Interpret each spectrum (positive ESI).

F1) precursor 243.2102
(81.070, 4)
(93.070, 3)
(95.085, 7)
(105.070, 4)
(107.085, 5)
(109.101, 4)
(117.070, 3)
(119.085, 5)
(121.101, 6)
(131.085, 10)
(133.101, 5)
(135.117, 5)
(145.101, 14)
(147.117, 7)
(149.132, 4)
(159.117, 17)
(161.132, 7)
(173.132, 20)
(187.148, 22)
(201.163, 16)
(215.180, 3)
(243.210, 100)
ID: Fragment formulas: 187.148 C14H19+, 173.132 C13H17+, 159.117 C12H15+. The ion is C18H27+. Observed at 414 s.

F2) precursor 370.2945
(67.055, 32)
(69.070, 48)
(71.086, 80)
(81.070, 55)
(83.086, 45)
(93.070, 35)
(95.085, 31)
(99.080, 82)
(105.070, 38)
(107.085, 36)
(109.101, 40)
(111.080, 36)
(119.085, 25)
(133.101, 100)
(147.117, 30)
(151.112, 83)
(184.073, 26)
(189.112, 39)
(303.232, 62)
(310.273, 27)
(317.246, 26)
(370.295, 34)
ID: Fragments: 151.112 C10H15O+, 133.101 C10H13+. The ion is C21H40NO4+. Observed at 414 s.

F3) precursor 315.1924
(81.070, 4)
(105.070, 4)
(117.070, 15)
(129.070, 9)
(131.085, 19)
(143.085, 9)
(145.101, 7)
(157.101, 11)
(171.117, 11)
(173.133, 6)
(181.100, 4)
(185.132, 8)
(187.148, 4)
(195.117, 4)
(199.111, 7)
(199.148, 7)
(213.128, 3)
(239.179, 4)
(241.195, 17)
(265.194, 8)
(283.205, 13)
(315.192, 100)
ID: The ion is C18H28NaO3+. Class: Fatty Acyls. Another ion of the same compound would help confirm this. Observed at 415 s.

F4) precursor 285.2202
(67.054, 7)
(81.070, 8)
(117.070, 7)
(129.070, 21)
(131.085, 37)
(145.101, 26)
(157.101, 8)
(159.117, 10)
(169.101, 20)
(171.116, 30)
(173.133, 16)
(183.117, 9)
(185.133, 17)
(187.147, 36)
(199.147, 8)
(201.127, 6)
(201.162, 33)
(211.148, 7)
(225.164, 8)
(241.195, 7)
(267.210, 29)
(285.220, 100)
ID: Main product ions: 267.210 C20H27+, 187.147 C14H19+, 171.116 C13H15+, 145.101 C11H13+, 131.085 C10H11+, 129.070 C10H9+. The ion is C20H29O+. Observed at 416 s.

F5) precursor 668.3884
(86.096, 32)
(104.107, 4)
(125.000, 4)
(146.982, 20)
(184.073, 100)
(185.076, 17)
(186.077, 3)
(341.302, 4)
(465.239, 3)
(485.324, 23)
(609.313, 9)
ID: Peaks explained: 609.313 C30H51NaO9P+, 146.982 C2H5NaO4P+, 86.096 C5H12N+. The ion is C33H60NNaO9P+. Class: Glycerophospholipids. Observed at 418 s.

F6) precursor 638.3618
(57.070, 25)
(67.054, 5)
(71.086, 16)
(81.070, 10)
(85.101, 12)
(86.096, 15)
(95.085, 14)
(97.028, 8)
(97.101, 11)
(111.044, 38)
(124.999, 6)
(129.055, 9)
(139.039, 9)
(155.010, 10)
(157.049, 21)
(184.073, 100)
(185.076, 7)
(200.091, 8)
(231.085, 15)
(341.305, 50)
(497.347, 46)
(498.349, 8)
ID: The ion is C30H57NO11P+. Class: Glycerophospholipids. Observed at 418 s.

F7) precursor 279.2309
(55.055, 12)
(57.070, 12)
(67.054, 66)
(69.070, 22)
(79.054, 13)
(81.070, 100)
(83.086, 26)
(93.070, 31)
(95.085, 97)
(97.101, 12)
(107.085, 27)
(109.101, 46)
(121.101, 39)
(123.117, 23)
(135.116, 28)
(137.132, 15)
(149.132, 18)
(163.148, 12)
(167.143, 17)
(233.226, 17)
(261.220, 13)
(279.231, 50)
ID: The ion is C18H31O2+. Class: Fatty Acyls. Observed at 418 s.

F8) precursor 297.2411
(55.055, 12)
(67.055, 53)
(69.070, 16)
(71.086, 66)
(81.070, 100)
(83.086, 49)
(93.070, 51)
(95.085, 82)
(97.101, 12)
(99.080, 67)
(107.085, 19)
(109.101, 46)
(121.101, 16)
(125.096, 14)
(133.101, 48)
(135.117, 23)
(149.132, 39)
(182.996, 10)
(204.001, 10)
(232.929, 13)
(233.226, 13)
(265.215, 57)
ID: Peaks explained: 99.080 C6H11O+, 95.085 C7H11+, 81.070 C6H9+, 71.086 C5H11+. The ion is C18H33O3+. Observed at 418 s.

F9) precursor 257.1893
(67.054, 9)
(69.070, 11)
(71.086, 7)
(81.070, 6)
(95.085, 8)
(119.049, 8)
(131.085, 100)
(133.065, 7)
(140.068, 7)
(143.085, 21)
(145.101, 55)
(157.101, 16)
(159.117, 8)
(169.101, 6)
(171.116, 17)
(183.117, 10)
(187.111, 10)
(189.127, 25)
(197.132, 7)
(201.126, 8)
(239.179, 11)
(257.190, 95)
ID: Main product ions: 189.127 C13H17O+, 145.101 C11H13+, 131.085 C10H11+. The ion is C18H25O+. Observed at 419 s.

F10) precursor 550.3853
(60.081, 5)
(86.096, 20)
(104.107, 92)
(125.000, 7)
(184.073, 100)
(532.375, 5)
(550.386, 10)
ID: Fragments: 184.073 C5H15NO4P+, 104.107 C5H14NO+, 86.096 C5H12N+. LPC 20:1, C28H56NO7P, [M+H]+; lysophosphatidylcholine by its class-specific fragments. Observed at 419 s.

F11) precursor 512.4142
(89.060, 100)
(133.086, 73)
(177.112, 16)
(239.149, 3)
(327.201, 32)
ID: Ion C26H58NO8+, likely [M+NH4]+ of C26H54O8; structure open. Class: Organooxygen compounds. Observed at 420 s.
Chance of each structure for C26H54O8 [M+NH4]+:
  Dodecylheptaglycol, CCCCCCCCCCCCOCCOCCOCCOCCOCCOCCOCCO: 0.30
  CCCCCCCCCCC(C)OCCOCCOCCOCCOCCOCCOCCO (in silico): 0.05
  not listed: 0.65

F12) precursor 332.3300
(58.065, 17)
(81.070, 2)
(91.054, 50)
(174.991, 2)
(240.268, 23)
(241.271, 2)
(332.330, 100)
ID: Fragments: 240.268 C16H34N+, 91.054 C7H7+, 58.065 C3H8N+. [M]+ of C23H42N: Benzyl-dimethyl-tetradecylammonium, CCCCCCCCCCCCCC[N+](C)(C)Cc1ccccc1, or an isomer much like it. Class: Benzene and substituted derivatives. Observed at 420 s.
Chance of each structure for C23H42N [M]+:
  Benzyl-dimethyl-tetradecylammonium, CCCCCCCCCCCCCC[N+](C)(C)Cc1ccccc1: 0.97
  not listed: 0.03

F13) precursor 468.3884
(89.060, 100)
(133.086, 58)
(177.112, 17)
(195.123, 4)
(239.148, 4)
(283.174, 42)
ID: Fragments: 283.174 C12H27O7+, 195.123 C8H19O5+. Ion C24H54NO7+, likely [M+NH4]+ of C24H50O7; structure open. Class: Organooxygen compounds. Observed at 421 s.
Chance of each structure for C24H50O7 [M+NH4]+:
  Hexaethylene glycol monododecyl ether, CCCCCCCCCCCCOCCOCCOCCOCCOCCOCCO: 0.15
  CCCCCCCCCCC(C)OCCOCCOCCOCCOCCOCCO (in silico): 0.05
  CCCCCCCC(CCCC)OCCOCCOCCOCCOCCOCCO: 0.04
  not listed: 0.76

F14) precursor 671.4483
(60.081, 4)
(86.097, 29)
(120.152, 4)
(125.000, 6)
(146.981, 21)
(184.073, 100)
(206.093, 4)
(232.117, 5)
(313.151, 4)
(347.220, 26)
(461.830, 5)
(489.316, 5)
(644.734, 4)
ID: Unknown. Observed at 422 s.

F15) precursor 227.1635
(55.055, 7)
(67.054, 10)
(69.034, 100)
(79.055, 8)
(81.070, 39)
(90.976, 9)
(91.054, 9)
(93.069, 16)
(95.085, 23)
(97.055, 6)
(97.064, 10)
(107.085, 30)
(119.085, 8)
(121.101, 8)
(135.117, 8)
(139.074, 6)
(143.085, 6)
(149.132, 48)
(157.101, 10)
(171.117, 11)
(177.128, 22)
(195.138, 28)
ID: Peaks explained: 149.132 C11H17+, 107.085 C8H11+, 81.070 C6H9+, 69.034 C4H5O+. Ion C13H23O3+, likely [M+H]+ of C13H22O3; structure open. Observed at 422 s.

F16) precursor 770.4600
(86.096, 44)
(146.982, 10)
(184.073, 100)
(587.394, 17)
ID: No confident match or formula. Observed at 423 s.

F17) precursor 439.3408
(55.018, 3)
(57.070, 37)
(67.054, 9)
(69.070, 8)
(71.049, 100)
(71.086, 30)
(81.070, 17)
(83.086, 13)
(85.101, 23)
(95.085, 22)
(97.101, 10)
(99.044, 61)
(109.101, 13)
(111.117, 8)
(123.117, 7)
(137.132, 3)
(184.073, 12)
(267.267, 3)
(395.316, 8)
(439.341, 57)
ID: Fragment formulas: 99.044 C5H7O2+, 71.049 C4H7O+, 57.070 C4H9+. The ion is C26H47O5+. Observed at 423 s.

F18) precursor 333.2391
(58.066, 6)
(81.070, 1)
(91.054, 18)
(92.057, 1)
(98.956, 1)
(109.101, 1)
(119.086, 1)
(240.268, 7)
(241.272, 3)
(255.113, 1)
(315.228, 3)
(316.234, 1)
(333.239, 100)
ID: The ion is C19H34NaO3+. Another ion of the same compound would help confirm this. Observed at 424 s.

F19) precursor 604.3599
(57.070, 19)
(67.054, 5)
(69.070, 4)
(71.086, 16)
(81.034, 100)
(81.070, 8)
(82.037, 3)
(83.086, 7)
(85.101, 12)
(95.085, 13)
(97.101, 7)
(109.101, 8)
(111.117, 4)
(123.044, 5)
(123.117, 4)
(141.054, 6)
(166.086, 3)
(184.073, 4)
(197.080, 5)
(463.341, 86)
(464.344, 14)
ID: Fragments: 463.341 C28H47O5+, 81.034 C5H5O+, 57.070 C4H9+. The ion is C30H55NO9P+. Class: Glycerophospholipids. Observed at 425 s.

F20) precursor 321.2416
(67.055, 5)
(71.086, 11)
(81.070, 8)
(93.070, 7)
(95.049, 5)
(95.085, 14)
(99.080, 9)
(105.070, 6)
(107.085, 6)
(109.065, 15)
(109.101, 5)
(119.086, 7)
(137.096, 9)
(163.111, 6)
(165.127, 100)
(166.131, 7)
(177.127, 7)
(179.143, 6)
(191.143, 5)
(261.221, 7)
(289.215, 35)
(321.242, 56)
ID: Fragment formulas: 289.215 C19H29O2+, 165.127 C11H17O+, 109.065 C7H9O+, 95.085 C7H11+. The ion is C20H33O3+. Observed at 426 s.

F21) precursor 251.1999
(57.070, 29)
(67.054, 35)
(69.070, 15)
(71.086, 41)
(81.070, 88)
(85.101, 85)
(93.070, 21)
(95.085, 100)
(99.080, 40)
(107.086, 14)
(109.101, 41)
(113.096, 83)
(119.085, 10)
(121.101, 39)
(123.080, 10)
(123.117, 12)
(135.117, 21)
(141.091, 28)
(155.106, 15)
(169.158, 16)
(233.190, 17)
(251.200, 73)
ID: Assigned ions: 113.096 C7H13O+, 109.101 C8H13+, 95.085 C7H11+, 85.101 C6H13+, 81.070 C6H9+, 71.086 C5H11+. The ion is C16H27O2+. Observed at 427 s.

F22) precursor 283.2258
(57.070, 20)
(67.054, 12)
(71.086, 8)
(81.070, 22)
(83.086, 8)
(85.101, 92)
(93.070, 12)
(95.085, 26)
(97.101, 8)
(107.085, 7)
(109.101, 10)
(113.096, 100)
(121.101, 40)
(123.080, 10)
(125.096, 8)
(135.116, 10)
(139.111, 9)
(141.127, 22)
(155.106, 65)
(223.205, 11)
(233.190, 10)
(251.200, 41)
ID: Assigned ions: 251.200 C16H27O2+, 155.106 C9H15O2+, 113.096 C7H13O+, 85.101 C6H13+. The ion is C17H31O3+. Observed at 428 s.

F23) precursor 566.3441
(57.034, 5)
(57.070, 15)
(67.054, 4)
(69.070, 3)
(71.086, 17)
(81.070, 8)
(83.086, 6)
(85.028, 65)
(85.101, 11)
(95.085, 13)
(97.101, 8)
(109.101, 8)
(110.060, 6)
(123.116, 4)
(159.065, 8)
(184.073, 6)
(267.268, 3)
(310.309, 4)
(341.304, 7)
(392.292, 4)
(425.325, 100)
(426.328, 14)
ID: Peaks explained: 425.325 C25H45O5+, 95.085 C7H11+, 85.101 C6H13+, 85.028 C4H5O2+, 71.086 C5H11+, 57.070 C4H9+. The ion is C27H53NO9P+. Class: Glycerophospholipids. Observed at 428 s.

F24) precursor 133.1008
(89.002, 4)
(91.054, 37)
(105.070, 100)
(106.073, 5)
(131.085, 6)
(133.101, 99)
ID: Main product ions: 105.070 C8H9+, 91.054 C7H7+. The ion is C10H13+. Observed at 429 s.

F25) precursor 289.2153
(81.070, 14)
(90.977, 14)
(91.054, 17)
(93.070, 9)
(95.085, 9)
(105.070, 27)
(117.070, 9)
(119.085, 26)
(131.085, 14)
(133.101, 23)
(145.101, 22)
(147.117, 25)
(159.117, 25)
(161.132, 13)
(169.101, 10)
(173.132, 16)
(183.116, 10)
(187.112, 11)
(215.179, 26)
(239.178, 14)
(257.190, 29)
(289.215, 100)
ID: Fragments: 257.190 C18H25O+, 105.070 C8H9+. The ion is C19H29O2+. May be an in-source fragment of F20. Observed at 429 s.

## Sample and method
Species: Mus musculus
MS platform: Q Exactive
Preparation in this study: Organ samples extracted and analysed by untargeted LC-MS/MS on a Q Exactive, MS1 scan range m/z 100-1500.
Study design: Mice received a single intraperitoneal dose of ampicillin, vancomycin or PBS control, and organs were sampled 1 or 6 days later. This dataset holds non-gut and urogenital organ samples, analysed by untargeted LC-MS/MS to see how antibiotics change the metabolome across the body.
Sample metadata: sex: female
Title: ABX 3D Mouse Plates 22-28
